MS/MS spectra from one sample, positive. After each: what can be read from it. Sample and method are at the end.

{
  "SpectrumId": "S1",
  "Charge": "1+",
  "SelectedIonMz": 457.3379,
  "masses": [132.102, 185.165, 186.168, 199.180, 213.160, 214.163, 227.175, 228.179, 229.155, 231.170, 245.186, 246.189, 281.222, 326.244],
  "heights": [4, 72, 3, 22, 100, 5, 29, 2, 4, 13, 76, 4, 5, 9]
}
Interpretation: Likely formula C23H44N4O5 ([M+H]+, ion C23H45N4O5+). Observed at 221 s.
Peak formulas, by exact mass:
  m/z 132.102 C6H14NO2+
  m/z 185.165 C10H21N2O+
  m/z 199.180 C11H23N2O+
  m/z 213.160 C11H21N2O2+
  m/z 227.175 C12H23N2O2+
  m/z 231.170 C11H23N2O3+
  m/z 245.186 C12H25N2O3+
  m/z 281.222 C16H29N2O2+
  m/z 326.244 C17H32N3O3+

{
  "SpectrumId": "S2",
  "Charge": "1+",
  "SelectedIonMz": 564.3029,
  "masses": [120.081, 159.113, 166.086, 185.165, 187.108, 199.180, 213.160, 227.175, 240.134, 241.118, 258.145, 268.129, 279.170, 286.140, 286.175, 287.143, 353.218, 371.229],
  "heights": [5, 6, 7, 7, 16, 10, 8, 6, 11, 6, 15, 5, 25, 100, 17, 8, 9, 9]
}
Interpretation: Likely formula C27H41N5O8 ([M+H]+, ion C27H42N5O8+). Observed at 223 s.
Peak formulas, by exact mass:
  m/z 120.081 C8H10N+
  m/z 159.113 C7H15N2O2+
  m/z 166.086 C9H12NO2+
  m/z 185.165 C10H21N2O+
  m/z 187.108 C8H15N2O3+
  m/z 199.180 C11H23N2O+
  m/z 213.160 C11H21N2O2+
  m/z 227.175 C12H23N2O2+
  m/z 240.134 C11H18N3O3+
  m/z 241.118 C11H17N2O4+
  m/z 258.145 C11H20N3O4+
  m/z 268.129 C12H18N3O4+
  m/z 279.170 C15H23N2O3+
  m/z 286.140 C12H20N3O5+
  m/z 286.175 C13H24N3O4+
  m/z 371.229 C17H31N4O5+

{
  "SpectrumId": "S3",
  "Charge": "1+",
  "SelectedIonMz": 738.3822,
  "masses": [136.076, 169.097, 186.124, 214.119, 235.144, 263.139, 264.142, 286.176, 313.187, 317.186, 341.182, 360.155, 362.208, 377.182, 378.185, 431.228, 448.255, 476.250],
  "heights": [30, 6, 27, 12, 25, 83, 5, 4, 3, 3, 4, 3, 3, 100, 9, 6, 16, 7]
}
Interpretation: Likely formula C37H51N7O9 ([M+H]+, ion C37H52N7O9+). Likely class: Carboxylic acids and derivatives. Observed at 207 s.
Chance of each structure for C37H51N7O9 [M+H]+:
  CC(C)C(NC(=O)C(N)Cc1ccc(O)cc1)C(=O)NC(CC(N)=O)C(=O)NC(C(=O)N1CCCC1C(=O)NC(Cc1ccccc1)C(=O)O)C(C)C (in silico), p=0.16
  something else, p=0.84
Peak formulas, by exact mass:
  m/z 136.076 C8H10NO+
  m/z 169.097 C8H13N2O2+
  m/z 186.124 C8H16N3O2+
  m/z 214.119 C9H16N3O3+
  m/z 235.144 C13H19N2O2+
  m/z 263.139 C14H19N2O3+
  m/z 476.250 C23H34N5O6+

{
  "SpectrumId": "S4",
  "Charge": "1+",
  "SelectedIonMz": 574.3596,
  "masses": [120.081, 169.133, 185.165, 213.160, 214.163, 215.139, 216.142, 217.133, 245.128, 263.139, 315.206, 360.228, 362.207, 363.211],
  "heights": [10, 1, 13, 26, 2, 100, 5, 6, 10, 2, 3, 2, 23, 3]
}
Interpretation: Likely formula C30H47N5O6 ([M+H]+, ion C30H48N5O6+). Likely class: Polypeptides. Observed at 220 s.
Peak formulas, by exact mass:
  m/z 120.081 C8H10N+
  m/z 185.165 C10H21N2O+
  m/z 213.160 C11H21N2O2+
  m/z 215.139 C10H19N2O3+
  m/z 217.133 C13H17N2O+
  m/z 245.128 C14H17N2O2+
  m/z 362.207 C19H28N3O4+

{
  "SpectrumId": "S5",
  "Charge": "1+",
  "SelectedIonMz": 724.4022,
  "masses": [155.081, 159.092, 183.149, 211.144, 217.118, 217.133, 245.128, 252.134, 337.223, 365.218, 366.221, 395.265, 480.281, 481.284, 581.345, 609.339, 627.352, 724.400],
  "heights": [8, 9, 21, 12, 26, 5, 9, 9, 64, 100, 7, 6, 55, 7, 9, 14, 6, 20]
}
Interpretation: Likely formula C37H53N7O8 ([M+H]+, ion C37H54N7O8+). Likely class: Polypeptides. Observed at 217 s.
Chance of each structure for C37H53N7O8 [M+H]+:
  CCC(C)C(NC(=O)C1CCCN1C(=O)CNC(=O)C1CCCN1C(=O)C(Cc1ccccc1)NC(=O)C1CCCN1)C(=O)N1CCCC1C(=O)O (in silico), p=0.15
  CC(C)CC(NC(=O)C1CCCN1C(=O)CNC(=O)C1CCCN1C(=O)C(Cc1ccccc1)NC(=O)C1CCCN1)C(=O)N1CCCC1C(=O)O (in silico), p=0.03
  something else, p=0.82
Peak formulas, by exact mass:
  m/z 155.081 C7H11N2O2+
  m/z 159.092 C10H11N2+
  m/z 183.149 C10H19N2O+
  m/z 211.144 C11H19N2O2+
  m/z 217.118 C9H17N2O4+
  m/z 217.133 C13H17N2O+
  m/z 245.128 C14H17N2O2+
  m/z 252.134 C12H18N3O3+
  m/z 480.281 C23H38N5O6+
  m/z 627.352 C32H47N6O7+
  m/z 724.400 C37H54N7O8+ precursor

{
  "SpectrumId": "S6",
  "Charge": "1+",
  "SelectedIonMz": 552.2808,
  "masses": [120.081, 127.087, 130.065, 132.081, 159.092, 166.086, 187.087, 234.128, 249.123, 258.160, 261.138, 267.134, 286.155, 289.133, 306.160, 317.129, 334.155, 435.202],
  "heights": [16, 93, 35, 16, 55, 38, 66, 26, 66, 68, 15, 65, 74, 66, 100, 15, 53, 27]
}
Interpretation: Likely formula C29H37N5O6 ([M+H]+, ion C29H38N5O6+). Likely class: Polypeptides. Observed at 219 s.
Peak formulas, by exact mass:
  m/z 120.081 C8H10N+
  m/z 127.087 C6H11N2O+
  m/z 130.065 C9H8N+
  m/z 132.081 C9H10N+
  m/z 159.092 C10H11N2+
  m/z 166.086 C9H12NO2+
  m/z 187.087 C11H11N2O+
  m/z 234.128 C17H16N+
  m/z 249.123 C13H17N2O3+
  m/z 258.160 C15H20N3O+
  m/z 261.138 C18H17N2+
  m/z 267.134 C13H19N2O4+
  m/z 286.155 C16H20N3O2+
  m/z 289.133 C19H17N2O+
  m/z 306.160 C19H20N3O+
  m/z 317.129 C20H17N2O2+
  m/z 334.155 C20H20N3O2+
  m/z 435.202 C24H27N4O4+

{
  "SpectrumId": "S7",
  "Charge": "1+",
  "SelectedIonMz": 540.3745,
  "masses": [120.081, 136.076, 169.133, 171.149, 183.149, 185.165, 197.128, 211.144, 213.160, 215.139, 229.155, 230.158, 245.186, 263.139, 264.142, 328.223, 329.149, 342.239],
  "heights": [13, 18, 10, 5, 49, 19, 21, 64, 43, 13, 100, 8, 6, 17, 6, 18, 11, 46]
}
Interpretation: Likely formula C27H49N5O6 ([M+H]+, ion C27H50N5O6+). Observed at 207 s.
Peak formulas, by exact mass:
  m/z 120.081 C8H10N+
  m/z 136.076 C8H10NO+
  m/z 169.133 C9H17N2O+
  m/z 171.149 C9H19N2O+
  m/z 183.149 C10H19N2O+
  m/z 185.165 C10H21N2O+
  m/z 197.128 C10H17N2O2+
  m/z 211.144 C11H19N2O2+
  m/z 213.160 C11H21N2O2+
  m/z 215.139 C10H19N2O3+
  m/z 229.155 C11H21N2O3+
  m/z 245.186 C12H25N2O3+
  m/z 263.139 C14H19N2O3+
  m/z 328.223 C16H30N3O4+
  m/z 342.239 C17H32N3O4+

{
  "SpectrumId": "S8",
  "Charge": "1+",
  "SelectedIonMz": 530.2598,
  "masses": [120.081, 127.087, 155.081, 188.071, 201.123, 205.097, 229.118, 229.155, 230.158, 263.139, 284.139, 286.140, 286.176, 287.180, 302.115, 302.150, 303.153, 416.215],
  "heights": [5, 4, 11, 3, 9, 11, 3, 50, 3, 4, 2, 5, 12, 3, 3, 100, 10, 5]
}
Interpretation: Likely formula C26H35N5O7 ([M+H]+, ion C26H36N5O7+). Observed at 208 s.
Chance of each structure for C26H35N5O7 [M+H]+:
  CCC(C)C(NC(=O)C(N)CC(=O)O)C(=O)N1CCCC1C(=O)NC(Cc1c[nH]c2ccccc12)C(=O)O (in silico), p=0.06
  CC(C)CC(NC(=O)C(N)CC(=O)O)C(=O)N1CCCC1C(=O)NC(Cc1c[nH]c2ccccc12)C(=O)O (in silico), p=0.05
  something else, p=0.89
Peak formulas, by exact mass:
  m/z 120.081 C8H10N+
  m/z 127.087 C6H11N2O+
  m/z 155.081 C7H11N2O2+
  m/z 201.123 C9H17N2O3+
  m/z 205.097 C11H13N2O2+
  m/z 229.155 C11H21N2O3+
  m/z 263.139 C14H19N2O3+
  m/z 286.140 C12H20N3O5+
  m/z 286.176 C13H24N3O4+
  m/z 302.150 C16H20N3O3+
  m/z 416.215 C17H30N5O7+

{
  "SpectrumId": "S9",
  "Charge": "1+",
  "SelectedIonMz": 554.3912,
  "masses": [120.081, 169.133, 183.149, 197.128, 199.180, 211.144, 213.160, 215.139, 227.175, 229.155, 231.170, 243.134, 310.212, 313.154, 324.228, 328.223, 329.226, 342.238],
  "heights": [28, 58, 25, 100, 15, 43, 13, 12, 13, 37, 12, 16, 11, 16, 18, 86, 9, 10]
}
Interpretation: Likely formula C28H51N5O6 ([M+H]+, ion C28H52N5O6+). Likely class: Polypeptides. Observed at 228 s.
Peak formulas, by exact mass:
  m/z 120.081 C8H10N+
  m/z 169.133 C9H17N2O+
  m/z 183.149 C10H19N2O+
  m/z 197.128 C10H17N2O2+
  m/z 199.180 C11H23N2O+
  m/z 211.144 C11H19N2O2+
  m/z 213.160 C11H21N2O2+
  m/z 215.139 C10H19N2O3+
  m/z 227.175 C12H23N2O2+
  m/z 229.155 C11H21N2O3+
  m/z 231.170 C11H23N2O3+
  m/z 243.134 C11H19N2O4+
  m/z 310.212 C16H28N3O3+
  m/z 324.228 C17H30N3O3+
  m/z 328.223 C16H30N3O4+
  m/z 342.238 C17H32N3O4+

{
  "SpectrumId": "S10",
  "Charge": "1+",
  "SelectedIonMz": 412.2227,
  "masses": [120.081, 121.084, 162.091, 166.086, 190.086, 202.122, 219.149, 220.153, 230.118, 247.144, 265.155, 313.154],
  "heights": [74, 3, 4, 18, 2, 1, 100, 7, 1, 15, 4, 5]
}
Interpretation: Likely formula C23H29N3O4 ([M+H]+, ion C23H30N3O4+). Observed at 207 s.
Chance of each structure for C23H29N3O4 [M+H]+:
  Val-Phe-Phe, CC(C)C(N)C(=O)NC(Cc1ccccc1)C(=O)NC(Cc1ccccc1)C(=O)O, p=0.22
  Phe-Val-Phe, CC(C)C(NC(=O)C(N)Cc1ccccc1)C(=O)NC(Cc1ccccc1)C(=O)O, p=0.07
  something else, p=0.71
Peak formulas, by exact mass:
  m/z 120.081 C8H10N+
  m/z 162.091 C10H12NO+
  m/z 166.086 C9H12NO2+
  m/z 219.149 C13H19N2O+
  m/z 247.144 C14H19N2O2+
  m/z 265.155 C14H21N2O3+
  m/z 313.154 C18H21N2O3+

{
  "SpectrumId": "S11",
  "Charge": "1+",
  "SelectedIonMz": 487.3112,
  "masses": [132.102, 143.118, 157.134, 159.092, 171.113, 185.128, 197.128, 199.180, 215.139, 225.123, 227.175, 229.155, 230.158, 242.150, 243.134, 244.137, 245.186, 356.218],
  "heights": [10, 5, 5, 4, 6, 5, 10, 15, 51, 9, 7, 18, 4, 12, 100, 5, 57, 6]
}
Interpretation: Likely formula C23H42N4O7 ([M+H]+, ion C23H43N4O7+). Observed at 209 s.
Peak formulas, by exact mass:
  m/z 132.102 C6H14NO2+
  m/z 143.118 C7H15N2O+
  m/z 157.134 C8H17N2O+
  m/z 159.092 C10H11N2+
  m/z 171.113 C8H15N2O2+
  m/z 185.128 C9H17N2O2+
  m/z 197.128 C10H17N2O2+
  m/z 199.180 C11H23N2O+
  m/z 215.139 C10H19N2O3+
  m/z 225.123 C11H17N2O3+
  m/z 227.175 C12H23N2O2+
  m/z 229.155 C11H21N2O3+
  m/z 242.150 C11H20N3O3+
  m/z 243.134 C11H19N2O4+
  m/z 245.186 C12H25N2O3+
  m/z 356.218 C17H30N3O5+

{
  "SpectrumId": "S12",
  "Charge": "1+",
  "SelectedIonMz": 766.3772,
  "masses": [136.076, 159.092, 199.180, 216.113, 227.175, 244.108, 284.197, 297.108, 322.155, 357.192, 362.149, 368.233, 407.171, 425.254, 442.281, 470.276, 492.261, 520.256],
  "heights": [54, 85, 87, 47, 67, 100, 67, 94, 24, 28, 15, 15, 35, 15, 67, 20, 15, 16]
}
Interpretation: Likely formula C38H51N7O10 ([M+H]+, ion C38H52N7O10+). Likely class: Polypeptides. Observed at 210 s.
Peak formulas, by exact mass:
  m/z 136.076 C8H10NO+
  m/z 159.092 C10H11N2+
  m/z 199.180 C11H23N2O+
  m/z 216.113 C12H14N3O+
  m/z 227.175 C12H23N2O2+
  m/z 244.108 C13H14N3O2+
  m/z 284.197 C14H26N3O3+
  m/z 322.155 C19H20N3O2+
  m/z 362.149 C21H20N3O3+
  m/z 368.233 C22H30N3O2+

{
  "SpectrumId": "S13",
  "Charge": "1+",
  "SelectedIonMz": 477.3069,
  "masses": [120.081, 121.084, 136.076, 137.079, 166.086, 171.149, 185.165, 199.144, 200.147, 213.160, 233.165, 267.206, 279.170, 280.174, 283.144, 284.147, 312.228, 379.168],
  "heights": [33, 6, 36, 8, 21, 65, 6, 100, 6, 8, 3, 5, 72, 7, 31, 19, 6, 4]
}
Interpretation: Likely formula C25H40N4O5 ([M+H]+, ion C25H41N4O5+). Likely class: Polypeptides. Observed at 215 s.
Peak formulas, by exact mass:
  m/z 120.081 C8H10N+
  m/z 136.076 C8H10NO+
  m/z 166.086 C9H12NO2+
  m/z 171.149 C9H19N2O+
  m/z 185.165 C10H21N2O+
  m/z 199.144 C10H19N2O2+
  m/z 213.160 C11H21N2O2+
  m/z 267.206 C15H27N2O2+
  m/z 279.170 C15H23N2O3+
  m/z 284.147 C12H20N4O4+•
  m/z 312.228 C16H30N3O3+

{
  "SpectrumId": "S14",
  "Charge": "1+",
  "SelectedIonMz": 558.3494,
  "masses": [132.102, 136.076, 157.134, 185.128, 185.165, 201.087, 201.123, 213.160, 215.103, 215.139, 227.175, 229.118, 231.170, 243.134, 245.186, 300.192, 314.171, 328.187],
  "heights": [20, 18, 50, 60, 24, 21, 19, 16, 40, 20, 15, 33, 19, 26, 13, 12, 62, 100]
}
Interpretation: Likely formula C26H47N5O8 ([M+H]+, ion C26H48N5O8+). Observed at 214 s.
Peak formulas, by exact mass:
  m/z 132.102 C6H14NO2+
  m/z 136.076 C8H10NO+
  m/z 157.134 C8H17N2O+
  m/z 185.128 C9H17N2O2+
  m/z 185.165 C10H21N2O+
  m/z 201.087 C8H13N2O4+
  m/z 201.123 C9H17N2O3+
  m/z 213.160 C11H21N2O2+
  m/z 215.103 C9H15N2O4+
  m/z 215.139 C10H19N2O3+
  m/z 227.175 C12H23N2O2+
  m/z 229.118 C10H17N2O4+
  m/z 231.170 C11H23N2O3+
  m/z 243.134 C11H19N2O4+
  m/z 245.186 C12H25N2O3+
  m/z 300.192 C14H26N3O4+
  m/z 314.171 C14H24N3O5+
  m/z 328.187 C15H26N3O5+

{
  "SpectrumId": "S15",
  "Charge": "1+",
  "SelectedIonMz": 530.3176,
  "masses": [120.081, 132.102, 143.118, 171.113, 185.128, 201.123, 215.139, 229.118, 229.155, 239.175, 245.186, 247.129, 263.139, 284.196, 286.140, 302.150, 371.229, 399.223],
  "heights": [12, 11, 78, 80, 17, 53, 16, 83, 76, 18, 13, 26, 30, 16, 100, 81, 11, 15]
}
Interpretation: Likely formula C24H43N5O8 ([M+H]+, ion C24H44N5O8+). Observed at 217 s.
Peak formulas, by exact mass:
  m/z 120.081 C8H10N+
  m/z 132.102 C6H14NO2+
  m/z 143.118 C7H15N2O+
  m/z 171.113 C8H15N2O2+
  m/z 185.128 C9H17N2O2+
  m/z 201.123 C9H17N2O3+
  m/z 215.139 C10H19N2O3+
  m/z 229.118 C10H17N2O4+
  m/z 229.155 C11H21N2O3+
  m/z 239.175 C13H23N2O2+
  m/z 245.186 C12H25N2O3+
  m/z 247.129 C10H19N2O5+
  m/z 263.139 C14H19N2O3+
  m/z 284.196 C14H26N3O3+
  m/z 286.140 C12H20N3O5+
  m/z 371.229 C17H31N4O5+
  m/z 399.223 C18H31N4O6+

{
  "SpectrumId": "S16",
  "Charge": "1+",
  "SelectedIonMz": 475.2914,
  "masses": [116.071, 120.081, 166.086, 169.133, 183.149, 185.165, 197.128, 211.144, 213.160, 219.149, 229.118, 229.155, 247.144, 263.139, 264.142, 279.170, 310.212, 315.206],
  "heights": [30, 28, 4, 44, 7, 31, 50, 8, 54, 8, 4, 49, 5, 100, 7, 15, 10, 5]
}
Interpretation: Likely formula C25H38N4O5 ([M+H]+, ion C25H39N4O5+). Likely class: Polypeptides. Observed at 208 s.
Chance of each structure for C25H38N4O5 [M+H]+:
  CC(C)CC(N)C(=O)NC(C(=O)NC(Cc1ccccc1)C(=O)N1CCCC1C(=O)O)C(C)C (in silico), p=0.06
  CCC(C)C(N)C(=O)NC(C(=O)NC(Cc1ccccc1)C(=O)N1CCCC1C(=O)O)C(C)C (in silico), p=0.04
  something else, p=0.90
Peak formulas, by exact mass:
  m/z 116.071 C5H10NO2+
  m/z 120.081 C8H10N+
  m/z 169.133 C9H17N2O+
  m/z 183.149 C10H19N2O+
  m/z 185.165 C10H21N2O+
  m/z 197.128 C10H17N2O2+
  m/z 211.144 C11H19N2O2+
  m/z 213.160 C11H21N2O2+
  m/z 219.149 C13H19N2O+
  m/z 229.155 C11H21N2O3+
  m/z 247.144 C14H19N2O2+
  m/z 263.139 C14H19N2O3+
  m/z 279.170 C15H23N2O3+
  m/z 310.212 C16H28N3O3+
  m/z 315.206 C19H27N2O2+

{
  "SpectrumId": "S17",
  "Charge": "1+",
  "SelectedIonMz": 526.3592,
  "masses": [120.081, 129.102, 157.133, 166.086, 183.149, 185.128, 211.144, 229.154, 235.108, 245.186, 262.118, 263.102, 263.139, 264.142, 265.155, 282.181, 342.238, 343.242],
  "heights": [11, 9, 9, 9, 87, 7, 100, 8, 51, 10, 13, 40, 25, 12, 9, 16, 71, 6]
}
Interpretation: Likely formula C26H47N5O6 ([M+H]+, ion C26H48N5O6+). Observed at 219 s.
Peak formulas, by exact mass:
  m/z 120.081 C8H10N+
  m/z 129.102 C6H13N2O+
  m/z 157.133 C8H17N2O+
  m/z 166.086 C9H12NO2+
  m/z 183.149 C10H19N2O+
  m/z 185.128 C9H17N2O2+
  m/z 211.144 C11H19N2O2+
  m/z 229.154 C11H21N2O3+
  m/z 235.108 C12H15N2O3+
  m/z 245.186 C12H25N2O3+
  m/z 262.118 C13H16N3O3+
  m/z 263.102 C13H15N2O4+
  m/z 263.139 C14H19N2O3+
  m/z 265.155 C14H21N2O3+
  m/z 282.181 C14H24N3O3+
  m/z 342.238 C17H32N3O4+

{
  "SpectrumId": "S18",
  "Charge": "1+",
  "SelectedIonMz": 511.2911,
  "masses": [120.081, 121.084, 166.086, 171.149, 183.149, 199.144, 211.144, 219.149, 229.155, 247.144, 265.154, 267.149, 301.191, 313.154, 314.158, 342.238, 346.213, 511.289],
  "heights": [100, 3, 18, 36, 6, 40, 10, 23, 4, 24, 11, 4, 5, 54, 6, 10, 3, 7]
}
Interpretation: Likely formula C28H38N4O5 ([M+H]+, ion C28H39N4O5+). Likely class: Polypeptides. Observed at 227 s.
Chance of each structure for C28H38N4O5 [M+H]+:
  CC(C)C(N)C(=O)NC(C(=O)NC(Cc1ccccc1)C(=O)NC(Cc1ccccc1)C(=O)O)C(C)C (in silico), p=0.20
  Bilaid A, CC(C)C(NC(=O)C(N)Cc1ccccc1)C(=O)NC(C(=O)NC(Cc1ccccc1)C(=O)O)C(C)C, p=0.03
  something else, p=0.77
Peak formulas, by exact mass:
  m/z 120.081 C8H10N+
  m/z 166.086 C9H12NO2+
  m/z 171.149 C9H19N2O+
  m/z 183.149 C10H19N2O+
  m/z 199.144 C10H19N2O2+
  m/z 211.144 C11H19N2O2+
  m/z 219.149 C13H19N2O+
  m/z 247.144 C14H19N2O2+
  m/z 265.154 C14H21N2O3+
  m/z 301.191 C18H25N2O2+
  m/z 313.154 C18H21N2O3+
  m/z 342.238 C17H32N3O4+
  m/z 511.289 C28H39N4O5+ precursor

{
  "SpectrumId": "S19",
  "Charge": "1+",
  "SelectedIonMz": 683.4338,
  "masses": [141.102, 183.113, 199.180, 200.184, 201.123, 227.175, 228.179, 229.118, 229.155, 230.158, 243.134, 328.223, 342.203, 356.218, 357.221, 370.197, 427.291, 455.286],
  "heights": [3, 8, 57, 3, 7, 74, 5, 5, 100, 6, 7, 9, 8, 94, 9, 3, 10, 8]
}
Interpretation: Likely formula C33H58N6O9 ([M+H]+, ion C33H59N6O9+). Observed at 224 s.
Peak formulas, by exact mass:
  m/z 183.113 C9H15N2O2+
  m/z 199.180 C11H23N2O+
  m/z 201.123 C9H17N2O3+
  m/z 227.175 C12H23N2O2+
  m/z 229.118 C10H17N2O4+
  m/z 229.155 C11H21N2O3+
  m/z 243.134 C11H19N2O4+
  m/z 328.223 C16H30N3O4+
  m/z 342.203 C16H28N3O5+
  m/z 356.218 C17H30N3O5+
  m/z 455.286 C22H39N4O6+

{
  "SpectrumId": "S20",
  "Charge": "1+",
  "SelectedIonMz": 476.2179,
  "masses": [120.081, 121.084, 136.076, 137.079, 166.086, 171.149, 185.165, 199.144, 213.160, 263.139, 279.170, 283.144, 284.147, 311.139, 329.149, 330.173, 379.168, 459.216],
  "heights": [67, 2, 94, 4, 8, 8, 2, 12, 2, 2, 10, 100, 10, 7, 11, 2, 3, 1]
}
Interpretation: Likely formula C27H29N3O5 ([M+H]+, ion C27H30N3O5+). Observed at 214 s.
Chance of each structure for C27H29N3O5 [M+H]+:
  Phe-Tyr-Phe, NC(Cc1ccccc1)C(=O)NC(Cc1ccc(O)cc1)C(=O)NC(Cc1ccccc1)C(=O)O, p=0.49
  Tyr-Phe-Phe, NC(Cc1ccc(O)cc1)C(=O)NC(Cc1ccccc1)C(=O)NC(Cc1ccccc1)C(=O)O, p=0.13
  Phe-Phe-Tyr, NC(Cc1ccccc1)C(=O)NC(Cc1ccccc1)C(=O)NC(Cc1ccc(O)cc1)C(=O)O, p=0.11
  something else, p=0.27
Peak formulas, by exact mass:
  m/z 120.081 C8H10N+
  m/z 136.076 C8H10NO+
  m/z 166.086 C9H12NO2+
  m/z 171.149 C9H19N2O+
  m/z 199.144 C10H19N2O2+
  m/z 279.170 C15H23N2O3+
  m/z 283.144 C17H19N2O2+
  m/z 311.139 C18H19N2O3+
  m/z 329.149 C18H21N2O4+

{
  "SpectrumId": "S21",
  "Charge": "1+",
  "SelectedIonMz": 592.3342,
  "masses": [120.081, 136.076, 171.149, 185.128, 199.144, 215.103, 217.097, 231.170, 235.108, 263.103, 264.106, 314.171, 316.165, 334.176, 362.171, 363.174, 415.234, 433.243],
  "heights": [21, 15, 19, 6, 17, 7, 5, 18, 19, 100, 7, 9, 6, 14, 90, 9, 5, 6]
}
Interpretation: Likely formula C29H45N5O8 ([M+H]+, ion C29H46N5O8+). Likely class: Carboxylic acids and derivatives. Observed at 221 s.
Peak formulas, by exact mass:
  m/z 120.081 C8H10N+
  m/z 136.076 C8H10NO+
  m/z 171.149 C9H19N2O+
  m/z 185.128 C9H17N2O2+
  m/z 199.144 C10H19N2O2+
  m/z 215.103 C9H15N2O4+
  m/z 217.097 C12H13N2O2+
  m/z 231.170 C11H23N2O3+
  m/z 235.108 C12H15N2O3+
  m/z 263.103 C13H15N2O4+
  m/z 314.171 C14H24N3O5+
  m/z 316.165 C17H22N3O3+
  m/z 334.176 C17H24N3O4+
  m/z 362.171 C18H24N3O5+
  m/z 433.243 C22H33N4O5+

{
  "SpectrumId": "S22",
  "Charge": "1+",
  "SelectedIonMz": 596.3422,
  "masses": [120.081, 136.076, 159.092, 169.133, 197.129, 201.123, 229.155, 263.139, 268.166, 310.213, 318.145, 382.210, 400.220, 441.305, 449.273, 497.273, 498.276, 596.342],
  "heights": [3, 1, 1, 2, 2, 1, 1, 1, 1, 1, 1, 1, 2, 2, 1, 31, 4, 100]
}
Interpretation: Likely formula C30H47N5O6 ([M+Na]+, ion C30H47N5NaO6+). Observed at 222 s.
Peak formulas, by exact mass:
  m/z 120.081 C8H10N+
  m/z 136.076 C8H10NO+
  m/z 169.133 C9H17N2O+
  m/z 197.129 C10H17N2O2+
  m/z 229.155 C11H21N2O3+
  m/z 449.273 C21H38N4NaO5+
  m/z 596.342 C30H47N5NaO6+ precursor

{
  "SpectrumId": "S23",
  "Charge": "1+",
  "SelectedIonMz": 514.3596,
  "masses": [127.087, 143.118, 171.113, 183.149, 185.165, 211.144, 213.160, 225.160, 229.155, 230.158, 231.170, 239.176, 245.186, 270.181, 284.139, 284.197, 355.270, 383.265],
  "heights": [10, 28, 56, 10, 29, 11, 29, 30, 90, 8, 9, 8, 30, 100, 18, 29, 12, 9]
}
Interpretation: Likely formula C25H47N5O6 ([M+H]+, ion C25H48N5O6+). Observed at 225 s.
Peak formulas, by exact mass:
  m/z 127.087 C6H11N2O+
  m/z 143.118 C7H15N2O+
  m/z 171.113 C8H15N2O2+
  m/z 183.149 C10H19N2O+
  m/z 185.165 C10H21N2O+
  m/z 211.144 C11H19N2O2+
  m/z 213.160 C11H21N2O2+
  m/z 225.160 C12H21N2O2+
  m/z 229.155 C11H21N2O3+
  m/z 231.170 C11H23N2O3+
  m/z 239.176 C13H23N2O2+
  m/z 245.186 C12H25N2O3+
  m/z 270.181 C13H24N3O3+
  m/z 284.197 C14H26N3O3+
  m/z 355.270 C18H35N4O3+
  m/z 383.265 C19H35N4O4+

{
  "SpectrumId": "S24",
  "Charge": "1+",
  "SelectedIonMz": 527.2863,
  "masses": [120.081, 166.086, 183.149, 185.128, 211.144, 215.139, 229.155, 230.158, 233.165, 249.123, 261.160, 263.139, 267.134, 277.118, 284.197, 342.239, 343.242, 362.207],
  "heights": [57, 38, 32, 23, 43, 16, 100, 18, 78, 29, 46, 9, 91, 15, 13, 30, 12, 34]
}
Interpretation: Likely formula C28H38N4O6 ([M+H]+, ion C28H39N4O6+). Observed at 225 s.
Peak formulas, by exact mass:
  m/z 120.081 C8H10N+
  m/z 166.086 C9H12NO2+
  m/z 183.149 C10H19N2O+
  m/z 185.128 C9H17N2O2+
  m/z 211.144 C11H19N2O2+
  m/z 215.139 C10H19N2O3+
  m/z 229.155 C11H21N2O3+
  m/z 233.165 C14H21N2O+
  m/z 249.123 C13H17N2O3+
  m/z 261.160 C15H21N2O2+
  m/z 263.139 C14H19N2O3+
  m/z 267.134 C13H19N2O4+
  m/z 277.118 C14H17N2O4+
  m/z 284.197 C14H26N3O3+
  m/z 342.239 C17H32N3O4+
  m/z 362.207 C19H28N3O4+

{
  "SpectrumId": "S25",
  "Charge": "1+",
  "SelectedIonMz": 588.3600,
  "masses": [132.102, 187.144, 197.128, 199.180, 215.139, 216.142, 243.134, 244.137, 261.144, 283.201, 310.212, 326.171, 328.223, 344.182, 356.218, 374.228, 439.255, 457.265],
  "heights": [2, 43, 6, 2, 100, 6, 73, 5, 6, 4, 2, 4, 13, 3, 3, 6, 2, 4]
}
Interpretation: Likely formula C27H49N5O9 ([M+H]+, ion C27H50N5O9+). Observed at 215 s.
Peak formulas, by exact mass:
  m/z 187.144 C9H19N2O2+
  m/z 197.128 C10H17N2O2+
  m/z 215.139 C10H19N2O3+
  m/z 243.134 C11H19N2O4+
  m/z 261.144 C11H21N2O5+
  m/z 283.201 C15H27N2O3+
  m/z 328.223 C16H30N3O4+
  m/z 374.228 C17H32N3O6+
  m/z 457.265 C21H37N4O7+

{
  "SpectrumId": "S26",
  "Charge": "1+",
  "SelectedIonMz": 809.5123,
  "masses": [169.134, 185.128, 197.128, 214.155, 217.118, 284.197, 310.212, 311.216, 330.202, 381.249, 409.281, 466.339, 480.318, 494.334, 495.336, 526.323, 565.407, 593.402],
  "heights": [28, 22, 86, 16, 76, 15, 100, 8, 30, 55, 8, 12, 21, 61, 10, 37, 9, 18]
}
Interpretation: Likely formula C39H68N8O10 ([M+H]+, ion C39H69N8O10+). Likely class: Polypeptides. Observed at 219 s.
Peak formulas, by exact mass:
  m/z 169.134 C9H17N2O+
  m/z 185.128 C9H17N2O2+
  m/z 197.128 C10H17N2O2+
  m/z 214.155 C10H20N3O2+
  m/z 217.118 C9H17N2O4+
  m/z 284.197 C14H26N3O3+
  m/z 310.212 C16H28N3O3+
  m/z 526.323 C25H44N5O7+

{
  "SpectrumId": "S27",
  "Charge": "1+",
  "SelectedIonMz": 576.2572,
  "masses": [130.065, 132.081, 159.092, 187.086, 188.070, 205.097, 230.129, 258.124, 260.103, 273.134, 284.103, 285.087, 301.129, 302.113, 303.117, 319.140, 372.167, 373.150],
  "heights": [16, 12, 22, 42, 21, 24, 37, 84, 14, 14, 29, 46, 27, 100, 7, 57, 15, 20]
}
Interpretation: Likely formula C29H33N7O6 ([M+H]+, ion C29H34N7O6+). Likely class: Polypeptides. Observed at 210 s.
Chance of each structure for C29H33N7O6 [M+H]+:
  CC(N)C(=O)NC(Cc1c[nH]c2ccccc12)C(=O)NC(CC(N)=O)C(=O)NC(Cc1c[nH]c2ccccc12)C(=O)O (in silico), p=0.21
  CC(NC(=O)C(N)Cc1c[nH]c2ccccc12)C(=O)NC(CC(N)=O)C(=O)NC(Cc1c[nH]c2ccccc12)C(=O)O (in silico), p=0.03
  something else, p=0.76
Peak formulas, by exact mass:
  m/z 130.065 C9H8N+
  m/z 132.081 C9H10N+
  m/z 159.092 C10H11N2+
  m/z 187.086 C11H11N2O+
  m/z 188.070 C11H10NO2+
  m/z 205.097 C11H13N2O2+
  m/z 230.129 C13H16N3O+
  m/z 258.124 C14H16N3O2+
  m/z 260.103 C13H14N3O3+
  m/z 284.103 C15H14N3O3+
  m/z 301.129 C15H17N4O3+
  m/z 319.140 C15H19N4O4+
  m/z 372.167 C18H22N5O4+
  m/z 373.150 C18H21N4O5+

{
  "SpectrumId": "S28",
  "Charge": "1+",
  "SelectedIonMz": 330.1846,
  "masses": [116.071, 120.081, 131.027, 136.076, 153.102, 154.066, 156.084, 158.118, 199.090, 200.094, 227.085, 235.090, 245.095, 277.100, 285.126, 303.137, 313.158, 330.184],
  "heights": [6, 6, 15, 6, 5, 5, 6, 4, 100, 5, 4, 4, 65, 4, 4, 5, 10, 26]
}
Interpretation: Ion formula probably C15H28N3O3S+. Observed at 214 s.
Peak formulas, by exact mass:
  m/z 116.071 C5H10NO2+
  m/z 120.081 C8H10N+
  m/z 131.027 C4H7N2OS+
  m/z 136.076 C8H10NO+
  m/z 153.102 C8H13N2O+
  m/z 156.084 C8H14NS+
  m/z 199.090 C9H15N2OS+
  m/z 235.090 C12H15N2OS+
  m/z 245.095 C10H17N2O3S+
  m/z 313.158 C15H25N2O3S+
  m/z 330.184 C15H28N3O3S+ precursor

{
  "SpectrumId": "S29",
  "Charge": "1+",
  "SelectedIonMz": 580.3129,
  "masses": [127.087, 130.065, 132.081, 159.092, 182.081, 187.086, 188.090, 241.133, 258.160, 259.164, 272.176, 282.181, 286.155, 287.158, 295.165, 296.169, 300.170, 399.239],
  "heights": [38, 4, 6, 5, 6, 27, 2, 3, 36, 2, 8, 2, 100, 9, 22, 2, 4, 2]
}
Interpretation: Ion formula C31H42N5O6+; adduct and structure open. Likely class: Polypeptides. Observed at 210 s.
Peak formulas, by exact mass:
  m/z 127.087 C6H11N2O+
  m/z 132.081 C9H10N+
  m/z 159.092 C10H11N2+
  m/z 182.081 C9H12NO3+
  m/z 187.086 C11H11N2O+
  m/z 258.160 C15H20N3O+
  m/z 272.176 C16H22N3O+
  m/z 286.155 C16H20N3O2+
  m/z 295.165 C15H23N2O4+
  m/z 300.170 C17H22N3O2+

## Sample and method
Source: Streptomyces sp.
Instrument: Q Exactive
Sample metadata: extract: methanol; medium: ISP-2 agar; method: C18 reversed phase, positive mode DDA, Q Exactive; material: culture extract; time: 14 days
Study: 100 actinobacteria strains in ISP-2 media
